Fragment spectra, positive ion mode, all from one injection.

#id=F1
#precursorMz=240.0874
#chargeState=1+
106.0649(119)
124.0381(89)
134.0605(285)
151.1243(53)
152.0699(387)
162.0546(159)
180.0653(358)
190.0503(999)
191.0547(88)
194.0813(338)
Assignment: Ion C11H14NO5+, likely [M+H]+ of C11H13NO5; structure open. It comes off at 3.4 min.
Annotated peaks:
- 106.0649: C7H8N+
- 134.0605: C8H8NO+
- 162.0546: C9H8NO2+ loss of C2H6O3
- 180.0653: C9H10NO3+ loss of C2H4O2
- 190.0503: C10H8NO3+ loss of CH6O2
- 194.0813: C10H12NO3+ loss of CH2O2
Ranked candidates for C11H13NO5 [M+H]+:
- monocillinol B, C=C1OC2C=C(C(=O)OC)CC(O)C2NC1=O 29%
- not listed 71%

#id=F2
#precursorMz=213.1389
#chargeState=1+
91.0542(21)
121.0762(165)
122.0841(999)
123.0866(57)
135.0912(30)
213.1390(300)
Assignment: Ion C14H17N2+, likely [M+H]+ of C14H16N2; structure open. It comes off at 5.8 min.
Annotated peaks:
- 121.0762: C7H9N2+ loss of C7H8
- 122.0841: C7H10N2+•
- 213.1390: C14H17N2+ precursor
Ranked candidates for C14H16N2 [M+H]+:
- 3,5-dimethyl-2-(2-phenylethyl)pyrazine, Cc1cnc(CCc2ccccc2)c(C)n1 9%
- 2,5-dimethyl-3-(2-phenylethyl)pyrazine, Cc1cnc(C)c(CCc2ccccc2)n1 (in silico) 3%
- not listed 88%

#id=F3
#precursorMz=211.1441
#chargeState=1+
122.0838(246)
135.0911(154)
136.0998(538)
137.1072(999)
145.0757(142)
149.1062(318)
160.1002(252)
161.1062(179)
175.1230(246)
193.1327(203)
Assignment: Ion C11H19N2O2+, likely [M+H]+ of C11H18N2O2; structure open. Class: Diazines. It comes off at 3.4 min.
Annotated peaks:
- 122.0838: C7H10N2+•
- 135.0911: C8H11N2+ loss of C3H8O2
- 136.0998: C8H12N2+•
- 137.1072: C8H13N2+ loss of C3H6O2
- 145.0757: C9H9N2+ loss of C2H10O2
- 160.1002: C10H12N2+•
- 175.1230: C11H15N2+ loss of 2 H2O

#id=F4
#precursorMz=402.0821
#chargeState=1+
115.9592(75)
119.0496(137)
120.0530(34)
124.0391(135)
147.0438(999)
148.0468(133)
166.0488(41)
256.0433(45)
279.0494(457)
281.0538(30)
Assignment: Ion C19H16NO9+, likely [M+H]+ of C19H15NO9; structure open. Class: Carboxylic acids and derivatives. It comes off at 3.1 min.
Annotated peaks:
- 119.0496: C8H7O+
- 124.0391: C6H6NO2+
- 147.0438: C9H7O2+
Ranked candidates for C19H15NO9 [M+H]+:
- O=C(C=Cc1ccc(O)cc1)OC(C(=O)O)C(OC(=O)c1cccnc1)C(=O)O (in silico) 21%
- not listed 79%

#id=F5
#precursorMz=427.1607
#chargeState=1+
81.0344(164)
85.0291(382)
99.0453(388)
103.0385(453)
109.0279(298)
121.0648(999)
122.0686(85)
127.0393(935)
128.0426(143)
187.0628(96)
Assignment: Composition C20H27O10+; not identified further. It comes off at 3.7 min.
Annotated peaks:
- 81.0344: C5H5O+
- 85.0291: C4H5O2+
- 99.0453: C5H7O2+
- 103.0385: C4H7O3+
- 109.0279: C6H5O2+
- 121.0648: C8H9O+
- 127.0393: C6H7O3+
Ranked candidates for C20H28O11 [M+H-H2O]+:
- CC(O)(CC(=O)O)CC(=O)OCC1OC(Oc2ccc(CCO)cc2)C(O)C(O)C1O 21%
- not listed 79%

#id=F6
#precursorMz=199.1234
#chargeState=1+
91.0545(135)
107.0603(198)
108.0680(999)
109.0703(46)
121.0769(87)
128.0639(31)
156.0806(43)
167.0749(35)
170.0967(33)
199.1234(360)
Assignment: Ion C13H15N2+, likely [M+H]+ of C13H14N2; structure open. It comes off at 5.5 min.
Annotated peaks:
- 91.0545: C7H7+
- 107.0603: C6H7N2+ loss of C7H8
- 108.0680: C6H8N2+•
- 121.0769: C7H9N2+ loss of C6H6
- 156.0806: C11H10N+ loss of C2H5N
- 199.1234: C13H15N2+ precursor

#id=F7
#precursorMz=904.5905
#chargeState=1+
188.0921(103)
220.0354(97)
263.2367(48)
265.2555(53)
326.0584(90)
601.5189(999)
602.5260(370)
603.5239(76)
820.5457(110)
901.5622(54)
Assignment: Ion C47H87NO13P+, likely [M+H]+ of C47H86NO13P; structure open. Class: Glycerophospholipids. It comes off at 10.8 min.
Annotated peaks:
- 188.0921: C8H14NO4+
- 263.2367: C18H31O+
- 326.0584: C17H13NO4P+
- 601.5189: C39H69O4+
- 820.5457: C43H81O12P+•
Ranked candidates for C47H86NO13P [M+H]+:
- CCCCCC=CCC=CCCCCCCCC(=O)OC(COC(=O)CCCCCCCC=CCCCCCCCC)COP(=O)(O)OCCNCC1(O)OCC(O)C(O)C1O (in silico) 10%
- not listed 90%

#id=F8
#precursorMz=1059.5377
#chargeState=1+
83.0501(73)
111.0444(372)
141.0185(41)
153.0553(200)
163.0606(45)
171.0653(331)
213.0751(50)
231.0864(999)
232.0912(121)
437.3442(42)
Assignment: Composition C52H83O22+; not identified further. Class: Prenol lipids. It comes off at 5.3 min.
Annotated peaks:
- 83.0501: C5H7O+
- 111.0444: C6H7O2+
- 141.0185: C6H5O4+
- 153.0553: C8H9O3+
- 163.0606: C6H11O5+
- 171.0653: C8H11O4+
- 231.0864: C10H15O6+
- 437.3442: C30H45O2+

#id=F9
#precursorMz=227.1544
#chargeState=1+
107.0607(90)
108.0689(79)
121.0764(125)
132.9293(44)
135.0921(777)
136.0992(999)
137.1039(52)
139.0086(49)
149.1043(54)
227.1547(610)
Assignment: Ion C15H19N2+, likely [M+H]+ of C15H18N2; structure open. It comes off at 6.4 min.
Annotated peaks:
- 107.0607: C6H7N2+
- 121.0764: C7H9N2+
- 135.0921: C8H11N2+ loss of C7H8
- 136.0992: C8H12N2+•
- 227.1547: C15H19N2+ precursor
Ranked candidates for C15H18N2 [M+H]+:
- 2,3,5-trimethyl-6-(2-phenylethyl)pyrazine, Cc1nc(C)c(CCc2ccccc2)nc1C 35%
- not listed 65%

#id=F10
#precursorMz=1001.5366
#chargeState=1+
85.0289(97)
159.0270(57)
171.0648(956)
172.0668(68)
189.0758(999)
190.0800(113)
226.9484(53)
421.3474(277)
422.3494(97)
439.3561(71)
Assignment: Ion C50H81O20+, likely [M+H]+ of C50H80O20; structure open. It comes off at 5.2 min.
Annotated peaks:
- 85.0289: C4H5O2+
- 171.0648: C8H11O4+
- 189.0758: C8H13O5+
- 421.3474: C30H45O+

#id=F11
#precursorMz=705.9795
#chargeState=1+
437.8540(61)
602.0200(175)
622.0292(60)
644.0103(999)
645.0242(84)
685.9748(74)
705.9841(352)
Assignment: Level 4: C19H22FNO20S2 | [M+K]+. It comes off at 2.7 min.
Annotated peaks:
- 437.8540: CH5KNO19S2+
- 602.0200: C17H20FKO20+•
- 622.0292: C19H21KNO20+ loss of HFS2
- 644.0103: C19H22FKO19S+•
- 685.9748: C19H21KNO20S2+ loss of HF
- 705.9841: C19H22FKNO20S2+ precursor

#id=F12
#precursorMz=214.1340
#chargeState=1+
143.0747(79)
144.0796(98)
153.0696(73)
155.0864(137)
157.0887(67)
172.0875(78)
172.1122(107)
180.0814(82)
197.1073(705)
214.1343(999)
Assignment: Ion C13H16N3+, likely [M+H]+ of C13H15N3; structure open. It comes off at 4.2 min.
Annotated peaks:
- 153.0696: C12H9+ loss of CH7N3
- 155.0864: C12H11+ loss of CH5N3
- 172.0875: C10H10N3+ loss of C3H6
- 172.1122: C12H14N+ loss of CH2N2
- 197.1073: C13H13N2+ loss of NH3
- 214.1343: C13H16N3+ precursor

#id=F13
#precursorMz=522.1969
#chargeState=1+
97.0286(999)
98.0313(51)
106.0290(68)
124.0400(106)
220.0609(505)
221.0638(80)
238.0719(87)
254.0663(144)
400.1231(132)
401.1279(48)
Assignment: Ion C25H32NO11+, likely [M+H]+ of C25H31NO11; structure open. Class: Organooxygen compounds. It comes off at 4.3 min.
Annotated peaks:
- 97.0286: C5H5O2+
- 106.0290: C6H4NO+
- 124.0400: C6H6NO2+
- 220.0609: C11H10NO4+
- 238.0719: C11H12NO5+
- 254.0663: C11H12NO6+
Ranked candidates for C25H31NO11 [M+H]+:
- O=C(OCC1(O)COC(OC2C(OCCc3ccccc3)OC(CO)C(O)C2O)C1O)c1cccnc1 (in silico) 17%
- not listed 83%

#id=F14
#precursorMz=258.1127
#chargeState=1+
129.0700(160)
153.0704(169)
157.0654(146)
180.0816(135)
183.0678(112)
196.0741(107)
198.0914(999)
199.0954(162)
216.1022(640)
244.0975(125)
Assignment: Ion C15H16NO3+, likely [M+H]+ of C15H15NO3; structure open. It comes off at 5.5 min.
Annotated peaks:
- 129.0700: C10H9+
- 153.0704: C12H9+
- 157.0654: C11H9O+
- 180.0816: C13H10N+ loss of C2H6O3
- 183.0678: C12H9NO+•
- 198.0914: C13H12NO+ loss of C2H4O2
- 216.1022: C13H14NO2+ loss of C2H2O
- 244.0975: C14H14NO3+ loss of CH2

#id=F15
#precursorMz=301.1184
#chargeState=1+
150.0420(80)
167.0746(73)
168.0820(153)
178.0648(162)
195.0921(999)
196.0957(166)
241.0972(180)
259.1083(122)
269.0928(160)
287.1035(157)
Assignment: Ion C16H17N2O4+, likely [M+H]+ of C16H16N2O4; structure open. Class: Carboxylic acids and derivatives. It comes off at 4.7 min.
Annotated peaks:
- 168.0820: C12H10N+
- 178.0648: C13H8N+
- 195.0921: C13H11N2+
- 241.0972: C14H13N2O2+ loss of C2H4O2
- 259.1083: C14H15N2O3+ loss of C2H2O
- 269.0928: C15H13N2O3+ loss of CH4O
- 287.1035: C15H15N2O4+ loss of CH2
Ranked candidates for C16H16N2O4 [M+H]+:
- COC(=O)c1ccc(NC(Cc2ccccc2)C(=O)O)cn1 (in silico) 22%
- not listed 78%

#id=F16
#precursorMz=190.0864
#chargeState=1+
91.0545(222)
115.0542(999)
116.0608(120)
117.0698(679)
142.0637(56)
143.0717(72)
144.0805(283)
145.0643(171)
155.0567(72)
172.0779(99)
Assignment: Ion C11H12NO2+, likely [M+H]+ of C11H11NO2; structure open. It comes off at 3.8 min.
Annotated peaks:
- 91.0545: C7H7+ loss of C4H5NO2
- 115.0542: C9H7+ loss of C2H5NO2
- 117.0698: C9H9+ loss of C2H3NO2
- 144.0805: C10H10N+ loss of CH2O2
- 145.0643: C10H9O+ loss of CH3NO

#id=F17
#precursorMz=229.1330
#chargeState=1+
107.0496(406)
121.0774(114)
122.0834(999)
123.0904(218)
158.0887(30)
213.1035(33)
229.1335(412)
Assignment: Ion C14H17N2O+, likely [M+H]+ of C14H16N2O; structure open. It comes off at 4.6 min.
Annotated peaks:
- 107.0496: C7H7O+
- 122.0834: C7H10N2+•
- 229.1335: C14H17N2O+ precursor

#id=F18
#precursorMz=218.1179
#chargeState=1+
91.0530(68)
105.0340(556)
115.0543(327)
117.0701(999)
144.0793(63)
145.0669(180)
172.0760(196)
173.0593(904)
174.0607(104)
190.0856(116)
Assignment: Ion C13H16NO2+, likely [M+H]+ of C13H15NO2; structure open. It comes off at 5.1 min.
Annotated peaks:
- 105.0340: C7H5O+
- 115.0543: C9H7+
- 117.0701: C9H9+
- 172.0760: C11H10NO+ loss of C2H6O
- 173.0593: C11H9O2+ loss of C2H7N
Ranked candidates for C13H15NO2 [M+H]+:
- Glutethimide, CCC1(c2ccccc2)CCC(=O)NC1=O 22%
- not listed 78%

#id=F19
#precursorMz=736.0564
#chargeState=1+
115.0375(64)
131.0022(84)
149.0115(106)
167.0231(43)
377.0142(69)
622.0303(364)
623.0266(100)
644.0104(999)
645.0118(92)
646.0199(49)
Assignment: Ion C29H15FN7O16+; neutral C29H14FN7O16, RDBE 26; structure open. It comes off at 2.7 min.

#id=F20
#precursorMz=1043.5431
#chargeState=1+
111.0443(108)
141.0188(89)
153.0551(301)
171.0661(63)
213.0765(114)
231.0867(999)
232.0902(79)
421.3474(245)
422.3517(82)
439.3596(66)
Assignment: Composition C52H83O21+; not identified further. Class: Prenol lipids. It comes off at 5.8 min.
Annotated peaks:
- 111.0443: C6H7O2+
- 141.0188: C6H5O4+
- 153.0551: C8H9O3+
- 171.0661: C8H11O4+
- 213.0765: C10H13O5+
- 231.0867: C10H15O6+
- 421.3474: C30H45O+
- 439.3596: C30H47O2+

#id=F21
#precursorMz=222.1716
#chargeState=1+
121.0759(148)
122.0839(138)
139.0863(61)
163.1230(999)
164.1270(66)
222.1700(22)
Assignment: Ion C11H20N5+, likely [M+H]+ of C11H19N5; structure open. Class: Diazines. It comes off at 2.9 min.
Annotated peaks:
- 121.0759: C7H9N2+
- 122.0839: C7H10N2+•
- 163.1230: C10H15N2+ loss of CH5N3
- 222.1700: C11H20N5+ precursor

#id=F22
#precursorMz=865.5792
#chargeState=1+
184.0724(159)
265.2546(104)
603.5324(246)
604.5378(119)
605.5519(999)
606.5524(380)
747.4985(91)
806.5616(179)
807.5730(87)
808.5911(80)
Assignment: [M+H]+ of PI 36:1, C45H85O13P. Another ion of the same compound would help confirm this. It comes off at 9.0 min.
Annotated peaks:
- 605.5519: C39H73O4+
- 747.4985: C43H72O8P+

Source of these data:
Source given for the study: food metagenome
Mass spectrometer: maXis
Study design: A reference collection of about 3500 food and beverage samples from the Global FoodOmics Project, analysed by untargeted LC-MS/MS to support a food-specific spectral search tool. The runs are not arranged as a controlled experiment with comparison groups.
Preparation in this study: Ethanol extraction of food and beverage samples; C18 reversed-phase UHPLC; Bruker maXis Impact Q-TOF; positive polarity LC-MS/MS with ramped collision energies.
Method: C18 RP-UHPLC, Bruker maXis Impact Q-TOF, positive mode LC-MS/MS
Material: food and beverage
Extract: ethanol
Title: Global Foodomics dataset 3500
